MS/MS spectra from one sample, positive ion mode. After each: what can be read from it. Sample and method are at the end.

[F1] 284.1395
130.0652/100 <C9H8N+ (C7H10N2O2 lost)> | 132.0812/7 <C9H10N+ (C7H8N2O2 lost)> | 159.0917/4 | 170.0605/14 <C11H8NO+ (C5H10N2O lost)> | 284.1389/20 <C16H18N3O2+ (precursor)>
Call: [M+H]+ of C16H17N3O2: cyclo(L-Trp-L-Pro), O=C1NC(Cc2c[nH]c3ccccc23)C(=O)N2CCCC12, or an isomer much like it. Likely class: Carboxylic acids and derivatives. RT = 7.5 min.
Candidates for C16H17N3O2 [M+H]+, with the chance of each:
  cyclo(L-Trp-L-Pro), O=C1NC(Cc2c[nH]c3ccccc23)C(=O)N2CCCC12: 98%
  something else: 2%

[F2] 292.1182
101.0600/5 <C5H9O2+ (C10H9NO3 lost)> | 174.0553/17 <C10H8NO2+ (C5H10O3 lost)> | 202.0500/54 <C11H8NO3+ (C4H10O2 lost)> | 274.1075/100 <C15H16NO4+ (H2O lost)> | 292.1189/17 <C15H18NO5+ (precursor)>
Call: Ion C15H18NO5+, likely [M+H]+ of C15H17NO5; structure open. RT = 8.8 min

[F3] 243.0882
172.0871/14 <C10H10N3+ (C2HNO2 lost)> | 174.1033/1 | 198.0670/1 <C11H8N3O+ (CH3NO lost)> | 200.0822/3 <C11H10N3O+ (HNCO lost)> | 216.0770/13 <C11H10N3O2+ (HCN lost)> | 218.0928/1 |
243.0879/100 <C12H11N4O2+ (precursor)>
Call: C12H10N4O2, seen as [M+H]+; assigned to lumichrome, Cc1cc2nc3[nH]c(=O)[nH]c(=O)c3nc2cc1C. Likely class: Pteridines and derivatives. RT = 8.0 min.
Candidates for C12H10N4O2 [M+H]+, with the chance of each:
  lumichrome, Cc1cc2nc3[nH]c(=O)[nH]c(=O)c3nc2cc1C: 95%
  something else: 5%

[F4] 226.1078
84.0446/6 <C4H6NO+ (C7H10O3 lost)> | 96.0444/38 <C5H6NO+ (C6H10O3 lost)> | 110.0601/6 <C6H8NO+ (C5H8O3 lost)> | 112.0393/12 <C5H6NO2+ (C6H10O2 lost)> | 124.0394/35 <C6H6NO2+ (C5H10O2 lost)> | 138.0551/4 |
142.0499/10 <C6H8NO3+ (C5H8O lost)> | 152.1071/71 <C9H14NO+ (C2H2O3 lost)> | 180.1019/65 <C10H14NO2+ (CH2O2 lost)> | 198.1124/100 <C10H16NO3+ (CO lost)>
Call: Ion C11H16NO4+, likely [M+H]+ of C11H15NO4; structure open. Likely class: Carboxylic acids and derivatives. RT = 8.7 min.
Candidates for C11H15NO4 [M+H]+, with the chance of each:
  CC(C)CC(C(=O)O)N(C=O)c1ccco1 (in silico): 15%
  something else: 85%

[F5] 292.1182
130.0653/14 <C9H8N+ (C6H10O5 lost)> | 146.0608/5 <C9H8NO+ (C6H10O4 lost)> | 174.0546/21 <C10H8NO2+ (C5H10O3 lost)> | 186.0914/17 <C12H12NO+ (C3H6O4 lost)> | 202.0500/85 <C11H8NO3+ (C4H10O2 lost)> | 214.0863/32 <C13H12NO2+ (C2H6O3 lost)> |
232.0970/5 <C13H14NO3+ (C2H4O2 lost)> | 260.0915/9 <C14H14NO4+ (CH4O lost)> | 274.1075/100 <C15H16NO4+ (H2O lost)> | 292.1176/94 <C15H18NO5+ (precursor)>
Call: Ion C15H18NO5+, likely [M+H]+ of C15H17NO5; structure open. RT = 8.6 min

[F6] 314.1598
93.0701/15 <C7H9+> | 95.0857/17 <C7H11+> | 101.0598/12 <C5H9O2+> | 103.0390/20 <C4H7O3+> | 111.0806/15 <C7H11O+> | 112.1122/14 <C7H14N+> |
157.0861/100 <C8H13O3+ (C7H11NO3 lost)> | 212.1651/15 <C12H22NO2+ (C3H2O4 lost)> | 240.1605/7 <C13H22NO3+ (C2H2O3 lost)> | 270.0724/11
Call: The ion is C15H24NO6+. RT = 9.0 min

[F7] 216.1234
84.0808/2 | 101.0473/8 | 114.0549/10 <C5H8NO2+ (C5H10O2 lost)> | 128.1070/17 <C7H14NO+ (C3H4O3 lost)> | 152.1076/2 | 170.1177/100 <C9H16NO2+ (CH2O2 lost)> |
174.1127/7 <C8H16NO3+ (C2H2O lost)> | 216.1234/46 <C10H18NO4+ (precursor)>
Call: Ion C10H18NO4+, likely [M+H]+ of C10H17NO4; structure open. Likely class: Carboxylic acids and derivatives. RT = 7.7 min

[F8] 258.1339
85.0286/6 <C4H5O2+ (C8H15NO3 lost)> | 96.0809/15 <C6H10N+ (C6H10O5 lost)> | 115.0754/18 <C6H11O2+ (C6H9NO3 lost)> | 142.0865/6 <C7H12NO2+ (C5H8O3 lost)> | 156.0658/4 <C7H10NO3+ (C5H10O2 lost)> | 170.0449/29 <C7H8NO4+ (C5H12O lost)> |
180.1022/5 <C10H14NO2+ (C2H6O3 lost)> | 198.1119/3 <C10H16NO3+ (C2H4O2 lost)> | 212.1288/5 <C11H18NO3+ (CH2O2 lost)> | 258.1337/100 <C12H20NO5+ (precursor)>
Call: The ion is C12H20NO5+. RT = 8.2 min

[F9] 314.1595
93.0699/25 <C7H9+> | 95.0857/12 <C7H11+> | 101.0598/15 <C5H9O2+> | 103.0390/16 <C4H7O3+> | 111.0805/15 <C7H11O+> | 112.1122/20 <C7H14N+> |
139.0758/5 <C8H11O2+ (C7H13NO4 lost)> | 157.0863/100 <C8H13O3+ (C7H11NO3 lost)> | 212.1643/20 <C12H22NO2+ (C3H2O4 lost)> | 240.1594/12 <C13H22NO3+ (C2H2O3 lost)>
Call: The ion is C15H24NO6+. RT = 8.7 min

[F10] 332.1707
93.0700/17 <C7H9+> | 95.0855/7 <C7H11+> | 101.0599/3 | 103.0391/9 <C4H7O3+> | 111.0808/15 <C7H11O+> | 139.0754/7 <C8H11O2+ (C7H15NO5 lost)> |
157.0861/100 <C8H13O3+ (C7H13NO4 lost)> | 212.1642/7 <C12H22NO2+ (C3H4O5 lost)> | 286.1642/3 | 291.1571/6
Call: The ion is C15H26NO7+. RT = 8.6 min

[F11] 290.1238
86.0966/100 <C5H12N+> | 101.0233/9 <C4H5O3+ (C8H15NO4 lost)> | 115.0391/9 <C5H7O3+ (C7H13NO4 lost)> | 132.1022/21 <C6H14NO2+ (C6H6O5 lost)> | 156.1019/9 <C8H14NO2+ (C4H6O5 lost)> | 184.0968/22 <C9H14NO3+ (C3H6O4 lost)> |
212.0921/60 <C10H14NO4+ (C2H6O3 lost)> | 230.1026/32 <C10H16NO5+ (C2H4O2 lost)> | 244.1182/73 <C11H18NO5+ (CH2O2 lost)> | 258.0967/19 <C11H16NO6+ (CH4O lost)>
Call: Ion C12H20NO7+, likely [M+H]+ of C12H19NO7; structure open. Likely class: Carboxylic acids and derivatives. RT = 7.7 min

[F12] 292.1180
101.0598/6 <C5H9O2+ (C10H9NO3 lost)> | 174.0553/17 <C10H8NO2+ (C5H10O3 lost)> | 177.0899/4 | 202.0500/62 <C11H8NO3+ (C4H10O2 lost)> | 274.1075/100 <C15H16NO4+ (H2O lost)> | 292.1177/16 <C15H18NO5+ (precursor)>
Call: Ion C15H18NO5+, likely [M+H]+ of C15H17NO5; structure open. RT = 8.7 min

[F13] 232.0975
86.0963/3 | 91.0544/22 <C7H7+ (C6H7NO3 lost)> | 96.0444/4 <C5H6NO+ (C8H8O2 lost)> | 99.9482/2 | 103.0545/11 <C8H7+ (C5H7NO3 lost)> | 131.0490/9 <C9H7O+ (C4H7NO2 lost)> |
178.8353/2 | 186.0072/2 | 186.0914/42 <C12H12NO+ (CH2O2 lost)> | 232.0973/100 <C13H14NO3+ (precursor)>
Call: The ion is C13H14NO3+. RT = 8.8 min

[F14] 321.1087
101.0598/45 <C5H9O2+> | 175.0503/3 | 203.0460/15 <C10H7N2O3+ (C5H10O3 lost)> | 205.0611/9 <C10H9N2O3+ (C5H8O3 lost)> | 221.0562/45 <C10H9N2O4+ (C5H8O2 lost)> | 231.0396/16 <C11H7N2O4+ (C4H10O2 lost)> |
249.0505/65 <C11H9N2O5+ (C4H8O lost)> | 277.1181/7 <C14H17N2O4+ (CO2 lost)> | 303.0966/7 <C15H15N2O5+ (H2O lost)> | 321.1084/100 <C15H17N2O6+ (precursor)>
Call: Ion C15H17N2O6+, likely [M+H]+ of C15H16N2O6; structure open. Likely class: Pyridines and derivatives. RT = 9.0 min

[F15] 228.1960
81.0701/40 <C6H9+ (C7H17NO2 lost)> | 83.0858/37 <C6H11+ (C7H15NO2 lost)> | 93.0701/16 <C7H9+ (C6H17NO2 lost)> | 95.0856/100 <C7H11+ (C6H15NO2 lost)> | 97.1013/37 <C7H13+ (C6H13NO2 lost)> | 109.1013/69 <C8H13+ (C5H13NO2 lost)> |
119.0855/22 <C9H11+ (C4H15NO2 lost)> | 133.1011/24 <C10H13+ (C3H13NO2 lost)> | 175.1483/80 <C13H19+ (2 H2O + NH3 lost)> | 193.1589/34 <C13H21O+ (H2O + NH3 lost)>
Call: The ion is C13H26NO2+. Likely class: Fatty Acyls. RT = 12.3 min

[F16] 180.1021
97.9913/49 | 112.0393/35 <C5H6NO2+ (C5H8 lost)> | 116.0018/45 | 120.0813/7 <C8H10N+ (C2H4O2 lost)> | 124.0394/58 <C6H6NO2+ (C4H8 lost)> | 134.0128/14 |
134.0964/5 <C9H12N+ (CH2O2 lost)> | 152.1073/14 <C9H14NO+ (CO lost)> | 162.0917/73 <C10H12NO+ (H2O lost)> | 180.1021/100 <C10H14NO2+ (precursor)>
Call: The ion is C10H14NO2+. Possibly formed in the source. RT = 8.6 min

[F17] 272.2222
95.0856/4 | 135.1168/3 | 175.1479/10 <C13H19+ (C2H11NO3 lost)> | 177.1638/3 | 191.1796/3 | 193.1588/100 <C13H21O+ (C2H9NO2 lost)> |
201.1639/7 <C15H21+ (H9NO3 lost)> | 219.1749/17 <C15H23O+ (2 H2O + NH3 lost)> | 237.1852/25 <C15H25O2+ (H2O + NH3 lost)> | 244.0962/4
Call: Ion C15H30NO3+, likely [M+NH4]+ of C15H26O3; structure open. RT = 9.6 min

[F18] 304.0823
91.0543/3 | 115.0390/3 | 121.0647/4 <C8H9O+ (C7H5NO5 lost)> | 131.0494/3 | 144.0810/27 <C10H10N+ (C5H4O6 lost)> | 170.0605/4 <C11H8NO+ (C4H6O5 lost)> |
188.0703/3 | 212.0709/14 <C13H10NO2+ (C2H4O4 lost)> | 240.0665/3 | 258.0761/100 <C14H12NO4+ (CH2O2 lost)>
Call: Ion C15H14NO6+, likely [M+H]+ of C15H13NO6; structure open. RT = 7.7 min

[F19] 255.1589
95.0859/3 | 109.1016/14 <C8H13+ (C6H10O4 lost)> | 137.0962/3 | 139.0758/12 <C8H11O2+ (C6H12O2 lost)> | 149.1328/9 <C11H17+ (C3H6O4 lost)> | 151.1482/12 <C11H19+ (C3H4O4 lost)> |
167.1435/6 <C11H19O+ (C3H4O3 lost)> | 193.1585/3 | 195.1381/100 <C12H19O2+ (C2H4O2 lost)> | 255.1581/24 <C14H23O4+ (precursor)>
Call: Ion C14H23O4+, likely [M+H]+ of C14H22O4; structure open. RT = 12.2 min

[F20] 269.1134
109.0395/1 <C5H5N2O+ (C7H12O4 lost)> | 123.0554/2 <C6H7N2O+ (C6H10O4 lost)> | 135.0551/3 <C7H7N2O+ (C5H10O4 lost)> | 138.0186/17 <C6H4NO3+ (C6H13NO2 lost)> | 139.0504/5 <C6H7N2O2+ (C6H10O3 lost)> | 177.1020/7 <C10H13N2O+ (C2H4O4 lost)> |
210.0763/18 <C10H12NO4+ (C2H5NO lost)> | 241.1184/5 <C11H17N2O4+ (CO lost)> | 251.1025/4 <C12H15N2O4+ (H2O lost)> | 269.1130/100 <C12H17N2O5+ (precursor)>
Call: Ion C12H17N2O5+, likely [M+H]+ of C12H16N2O5; structure open. Likely class: Carboxylic acids and derivatives. RT = 7.7 min

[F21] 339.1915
95.0606/9 <C5H7N2+> | 140.0582/77 <C6H8N2O2+•> | 168.0527/9 | 196.1213/30 <C10H16N2O2+•> | 197.1284/8 <C10H17N2O2+ (C7H10O3 lost)> | 237.1240/26 <C12H17N2O3+ (C5H10O2 lost)> |
265.1908/59 <C15H25N2O2+ (C2H2O3 lost)> | 293.1861/100 <C16H25N2O3+ (CH2O2 lost)> | 311.1971/84 <C16H27N2O4+ (CO lost)> | 339.1894/51 <C17H27N2O5+ (precursor)>
Call: Ion C17H27N2O5+, likely [M+H]+ of C17H26N2O5; structure open. Likely class: Carboxylic acids and derivatives. RT = 11.5 min

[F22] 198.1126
84.0445/3 | 91.0544/75 <C7H7+ (C3H9NO3 lost)> | 96.0446/19 <C5H6NO+ (C5H10O2 lost)> | 115.9643/6 | 142.0504/4 <C6H8NO3+ (C4H8 lost)> | 152.1075/51 <C9H14NO+ (CH2O2 lost)> |
172.1806/3 | 174.9853/4 | 181.1025/5 | 198.1126/100 <C10H16NO3+ (precursor)>
Call: The ion is C10H16NO3+. Likely class: Carboxylic acids and derivatives. Possibly formed in the source. RT = 8.9 min

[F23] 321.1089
101.0598/34 <C5H9O2+> | 175.0504/6 <C9H7N2O2+ (C6H10O4 lost)> | 203.0456/11 <C10H7N2O3+ (C5H10O3 lost)> | 205.0613/10 <C10H9N2O3+ (C5H8O3 lost)> | 221.0563/33 <C10H9N2O4+ (C5H8O2 lost)> | 231.0405/15 <C11H7N2O4+ (C4H10O2 lost)> |
249.0509/44 <C11H9N2O5+ (C4H8O lost)> | 277.1183/6 <C14H17N2O4+ (CO2 lost)> | 303.0982/6 <C15H15N2O5+ (H2O lost)> | 321.1084/100 <C15H17N2O6+ (precursor)>
Call: Ion C15H17N2O6+, likely [M+H]+ of C15H16N2O6; structure open. Likely class: Pyridines and derivatives. RT = 9.1 min

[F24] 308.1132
105.0701/13 <C8H9+> | 119.0493/9 <C8H7O+ (C7H11NO5 lost)> | 132.0809/9 <C9H10N+ (C6H8O6 lost)> | 160.0762/19 <C10H10NO+ (C5H8O5 lost)> | 174.0914/14 <C11H12NO+ (C4H6O5 lost)> | 192.1024/9 <C11H14NO2+ (C4H4O4 lost)> |
202.0862/22 <C12H12NO2+ (C3H6O4 lost)> | 220.0972/82 <C12H14NO3+ (C3H4O3 lost)> | 230.0816/10 <C13H12NO3+ (C2H6O3 lost)> | 248.0919/100 <C13H14NO4+ (C2H4O2 lost)>
Call: The ion is C15H18NO6+. Likely class: Carboxylic acids and derivatives. RT = 7.9 min

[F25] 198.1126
84.0444/5 <C4H6NO+ (C6H10O2 lost)> | 91.0544/22 <C7H7+ (C3H9NO3 lost)> | 96.0445/25 <C5H6NO+ (C5H10O2 lost)> | 110.0603/4 <C6H8NO+ (C4H8O2 lost)> | 124.1121/1 | 142.0500/8 <C6H8NO3+ (C4H8 lost)> |
152.1072/50 <C9H14NO+ (CH2O2 lost)> | 174.9844/1 | 181.1014/1 | 198.1126/100 <C10H16NO3+ (precursor)>
Call: The ion is C10H16NO3+. Likely class: Carboxylic acids and derivatives. Possibly formed in the source. RT = 8.8 min

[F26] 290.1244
84.0810/16 <C5H10N+> | 144.1021/100 <C7H14NO2+ (C5H6O5 lost)> | 184.0968/5 <C9H14NO3+ (C3H6O4 lost)> | 202.1078/2 | 212.0921/6 <C10H14NO4+ (C2H6O3 lost)> | 230.1024/5 <C10H16NO5+ (C2H4O2 lost)> |
244.1179/11 <C11H18NO5+ (CH2O2 lost)>
Call: Ion C12H20NO7+, likely [M+H]+ of C12H19NO7; structure open. Likely class: Carboxylic acids and derivatives. RT = 9.4 min

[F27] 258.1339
85.0287/4 <C4H5O2+ (C8H15NO3 lost)> | 96.0808/10 <C6H10N+ (C6H10O5 lost)> | 115.0755/13 <C6H11O2+ (C6H9NO3 lost)> | 142.0867/5 <C7H12NO2+ (C5H8O3 lost)> | 144.0656/5 <C6H10NO3+ (C6H10O2 lost)> | 170.0449/41 <C7H8NO4+ (C5H12O lost)> |
180.1019/7 <C10H14NO2+ (C2H6O3 lost)> | 198.1124/4 <C10H16NO3+ (C2H4O2 lost)> | 212.1279/4 <C11H18NO3+ (CH2O2 lost)> | 258.1337/100 <C12H20NO5+ (precursor)>
Call: The ion is C12H20NO5+. RT = 8.1 min

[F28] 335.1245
176.0582/2 <C9H8N2O2+•> | 189.0655/2 <C10H9N2O2+ (C6H10O4 lost)> | 233.0549/2 <C11H9N2O4+ (C5H10O2 lost)> | 234.1127/7 <C13H16NO3+ (C3H3NO3 lost)> | 249.1237/2 <C13H17N2O3+ (C3H2O3 lost)> | 261.1237/8 <C14H17N2O3+ (C2H2O3 lost)> |
289.1175/13 <C15H17N2O4+ (CH2O2 lost)> | 291.1337/13 <C15H19N2O4+ (CO2 lost)> | 317.1136/8 <C16H17N2O5+ (H2O lost)> | 335.1238/100 <C16H19N2O6+ (precursor)>
Call: Ion C16H19N2O6+, likely [M+H]+ of C16H18N2O6; structure open. RT = 10.2 min

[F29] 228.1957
81.0701/37 <C6H9+ (C7H17NO2 lost)> | 83.0858/36 <C6H11+ (C7H15NO2 lost)> | 95.0856/100 <C7H11+ (C6H15NO2 lost)> | 97.1014/27 <C7H13+ (C6H13NO2 lost)> | 109.1011/50 <C8H13+ (C5H13NO2 lost)> | 133.1015/19 <C10H13+ (C3H13NO2 lost)> |
163.9650/18 | 175.1483/71 <C13H19+ (2 H2O + NH3 lost)> | 193.1588/30 <C13H21O+ (H2O + NH3 lost)> | 228.1984/15 <C13H26NO2+ (precursor)>
Call: The ion is C13H26NO2+. Likely class: Fatty Acyls. RT = 12.2 min

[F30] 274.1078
91.0545/28 <C7H7+ (C8H9NO4 lost)> | 96.0445/3 | 121.0649/13 <C8H9O+ (C7H7NO3 lost)> | 131.0496/3 | 168.0818/3 | 186.0917/100 <C12H12NO+ (C3H4O3 lost)> |
196.0760/4 | 214.0865/13 <C13H12NO2+ (C2H4O2 lost)> | 232.9288/7 | 246.1128/87 <C14H16NO3+ (CO lost)>
Call: The ion is C15H16NO4+. RT = 10.6 min

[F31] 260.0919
84.0446/10 | 91.0543/21 | 103.0540/12 <C8H7+ (C6H7NO4 lost)> | 131.0496/15 <C9H7O+ (C5H7NO3 lost)> | 158.0968/8 | 168.0811/9 |
186.0914/62 <C12H12NO+ (C2H2O3 lost)> | 196.0755/23 | 214.0863/59 <C13H12NO2+ (CH2O2 lost)> | 232.0971/100 <C13H14NO3+ (CO lost)>
Call: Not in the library, but it fragments like Indole-3-pyrubate (O=C(O)C(=O)Cc1c[nH]c2ccccc12) offset by +56.0262 = +C3H4O. So [M+H]+ of C14H13NO4. The scaffold is a hypothesis. RT = 8.8 min

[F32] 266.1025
146.0599/7 <C9H8NO+ (C4H8O4 lost)> | 174.0547/9 <C10H8NO2+ (C3H8O3 lost)> | 178.0857/5 <C10H12NO2+ (C3H4O3 lost)> | 188.0708/19 <C11H10NO2+ (C2H6O3 lost)> | 202.0499/13 <C11H8NO3+ (C2H8O2 lost)> | 203.0577/7 |
206.0813/10 <C11H12NO3+ (C2H4O2 lost)> | 216.0658/12 <C12H10NO3+ (CH6O2 lost)> | 234.0763/100 <C12H12NO4+ (CH4O lost)> | 266.1026/6 <C13H16NO5+ (precursor)>
Call: Ion C13H16NO5+, likely [M+H]+ of C13H15NO5; structure open. RT = 7.5 min

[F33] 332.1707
93.0699/13 <C7H9+> | 95.0857/7 <C7H11+> | 103.0393/9 <C4H7O3+> | 111.0805/10 <C7H11O+> | 112.1126/6 <C7H14N+> | 139.0759/6 <C8H11O2+ (C7H15NO5 lost)> |
157.0862/100 <C8H13O3+ (C7H13NO4 lost)> | 212.1642/9 <C12H22NO2+ (C3H4O5 lost)> | 240.1598/5 <C13H22NO3+ (C2H4O4 lost)> | 314.1595/7 <C15H24NO6+ (H2O lost)>
Call: The ion is C15H26NO7+. RT = 8.8 min

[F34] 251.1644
81.0701/6 <C6H9+ (C9H14O3 lost)> | 95.0856/5 <C7H11+ (C8H12O3 lost)> | 97.0649/20 <C6H9O+ (C9H14O2 lost)> | 109.1015/4 <C8H13+ (C7H10O3 lost)> | 111.0805/7 <C7H11O+ (C8H12O2 lost)> | 123.0803/15 <C8H11O+ (C7H12O2 lost)> |
137.0961/3 <C9H13O+ (C6H10O2 lost)> | 215.1429/5 <C15H19O+ (2 H2O lost)> | 233.1532/11 <C15H21O2+ (H2O lost)> | 251.1643/100 <C15H23O3+ (precursor)>
Call: Ion C15H23O3+, likely [M+H]+ of C15H22O3; structure open. RT = 10.9 min

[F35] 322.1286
156.0812/63 <C11H10N+ (C5H10O6 lost)> | 174.0920/38 <C11H12NO+ (C5H8O5 lost)> | 176.1074/27 <C11H14NO+ (C5H6O5 lost)> | 184.0762/28 <C12H10NO+ (C4H10O5 lost)> | 188.1072/63 <C12H14NO+ (C4H6O5 lost)> | 202.0863/68 <C12H12NO2+ (C4H8O4 lost)> |
216.1021/26 <C13H14NO2+ (C3H6O4 lost)> | 230.0817/96 <C13H12NO3+ (C3H8O3 lost)> | 234.1131/100 <C13H16NO3+ (C3H4O3 lost)> | 262.1082/44 <C14H16NO4+ (C2H4O2 lost)>
Call: Ion C16H20NO6+, likely [M+H]+ of C16H19NO6; structure open. Likely class: Carboxylic acids and derivatives. RT = 7.9 min

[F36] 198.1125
83.0366/2 | 84.0446/5 <C4H6NO+ (C6H10O2 lost)> | 91.0543/13 <C7H7+ (C3H9NO3 lost)> | 96.0444/28 <C5H6NO+ (C5H10O2 lost)> | 110.0602/4 <C6H8NO+ (C4H8O2 lost)> | 124.1120/3 <C8H14N+ (C2H2O3 lost)> |
142.0501/9 <C6H8NO3+ (C4H8 lost)> | 152.1071/58 <C9H14NO+ (CH2O2 lost)> | 170.1178/2 | 198.1125/100 <C10H16NO3+ (precursor)>
Call: The ion is C10H16NO3+. Likely class: Carboxylic acids and derivatives. Possibly formed in the source. RT = 8.7 min

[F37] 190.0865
130.0652/100 <C9H8N+ (C2H4O2 lost)> | 172.0758/18 <C11H10NO+ (H2O lost)> | 190.0861/11 <C11H12NO2+ (precursor)>
Call: Ion C11H12NO2+, likely [M+H]+ of C11H11NO2; structure open. RT = 9.3 min.
Candidates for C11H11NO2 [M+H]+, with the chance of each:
  Indole-3-propionic acid, O=C(O)CCc1c[nH]c2ccccc12: 30%
  2-(1,2-dihydroquinolin-2-yl)acetic acid, O=C(O)CC1C=Cc2ccccc2N1: 3%
  something else: 67%

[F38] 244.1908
81.0701/9 <C6H9+ (C7H17NO3 lost)> | 83.0858/5 <C6H11+ (C7H15NO3 lost)> | 95.0857/7 <C7H11+ (C6H15NO3 lost)> | 121.1013/6 <C9H13+ (C4H13NO3 lost)> | 163.1483/16 <C12H19+ (CH7NO3 lost)> | 180.1749/32 <C12H22N+ (CH2O2 + H2O lost)> |
181.1588/6 <C12H21O+ (CH5NO2 lost)> | 198.1857/6 <C12H24NO+ (CH2O2 lost)> | 208.1698/5 <C13H22NO+ (2 H2O lost)> | 226.1805/100 <C13H24NO2+ (H2O lost)>
Call: Ion C13H26NO3+, likely [M+H]+ of C13H25NO3; structure open. Likely class: Fatty Acyls. RT = 11.4 min.
Candidates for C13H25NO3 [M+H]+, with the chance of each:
  13-amino-13-oxotridecanoic acid, NC(=O)CCCCCCCCCCCC(=O)O (in silico): 21%
  something else: 79%

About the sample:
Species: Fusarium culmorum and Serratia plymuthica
Instrument: Q-Exactive
Preparation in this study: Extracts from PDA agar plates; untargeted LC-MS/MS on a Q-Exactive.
Treatment: co-culture interaction zone
Medium: PDA agar
Data set: Fusarium - Serratia Interaction
